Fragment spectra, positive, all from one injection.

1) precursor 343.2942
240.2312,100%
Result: Composition C19H39N2O3+; not identified further. Likely class: Carboxylic acids and derivatives. Estimated probability 1.00. Eluted at 7.5 min.
Peak assignments: 240.2312 = C15H30NO+

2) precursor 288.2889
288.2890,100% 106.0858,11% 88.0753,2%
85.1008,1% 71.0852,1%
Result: Composition C17H38NO2+; not identified further. Estimated probability 1.00. Eluted at 7.4 min.
Peak assignments: 288.2890 = C17H38NO2+ (precursor); 85.1008 = C6H13+; 71.0852 = C5H11+

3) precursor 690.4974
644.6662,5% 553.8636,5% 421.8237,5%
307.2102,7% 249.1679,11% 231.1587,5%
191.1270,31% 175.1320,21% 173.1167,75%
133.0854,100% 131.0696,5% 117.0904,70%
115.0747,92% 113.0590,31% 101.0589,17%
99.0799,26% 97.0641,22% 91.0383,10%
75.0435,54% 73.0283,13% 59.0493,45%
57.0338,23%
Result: Ion C33H72NO13+, likely [M+NH4]+ of C33H68O13; structure open. Estimated probability 0.91. Eluted at 7.7 min.
Peak assignments: 307.2102 = C15H31O6+; 249.1679 = C12H25O5+; 231.1587 = C12H23O4+; 191.1270 = C9H19O4+; 175.1320 = C9H19O3+; 173.1167 = C9H17O3+; 133.0854 = C6H13O3+; 131.0696 = C6H11O3+; 117.0904 = C6H13O2+; 115.0747 = C6H11O2+; 113.0590 = C6H9O2+; 101.0589 = C5H9O2+; 99.0799 = C6H11O+; 97.0641 = C6H9O+; 91.0383 = C3H7O3+; 75.0435 = C3H7O2+; 73.0283 = C3H5O2+; 59.0493 = C3H7O+; 57.0338 = C3H5O+

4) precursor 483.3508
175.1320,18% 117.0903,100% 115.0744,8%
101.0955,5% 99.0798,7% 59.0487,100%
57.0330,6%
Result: Putatively PPG (8) (C24H50O9, [M+H]+): CC(O)COC(C)COC(C)COC(C)COC(C)COC(C)COC(C)COC(C)CO. Class: Organooxygen compounds. Eluted at 7.1 min.
Peak assignments: 175.1320 = C9H19O3+; 117.0903 = C6H13O2+; 115.0744 = C6H11O2+; 101.0955 = C6H13O+; 99.0798 = C6H11O+; 59.0487 = C3H7O+; 57.0330 = C3H5O+

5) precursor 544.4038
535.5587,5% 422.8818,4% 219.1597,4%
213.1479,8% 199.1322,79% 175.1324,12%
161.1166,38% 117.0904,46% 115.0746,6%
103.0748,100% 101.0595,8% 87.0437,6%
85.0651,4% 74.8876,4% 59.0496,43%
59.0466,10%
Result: Ion C26H58NO10+, likely [M+NH4]+ of C26H54O10; structure open. Estimated probability 0.97. Eluted at 7.3 min.
Peak assignments: 213.1479 = C12H21O3+; 199.1322 = C11H19O3+; 175.1324 = C9H19O3+; 161.1166 = C8H17O3+; 117.0904 = C6H13O2+; 115.0746 = C6H11O2+; 103.0748 = C5H11O2+; 101.0595 = C5H9O2+; 87.0437 = C4H7O2+; 85.0651 = C5H9O+; 59.0496 = C3H7O+

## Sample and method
Source given for the study: environmental samples
Instrument: LTQ Orbitrap Elite
Method: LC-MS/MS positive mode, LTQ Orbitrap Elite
Material: aerosol
Latitude and longitude as deposited: 32.63 N, 117.14 W
Setting: coastal air
Dataset: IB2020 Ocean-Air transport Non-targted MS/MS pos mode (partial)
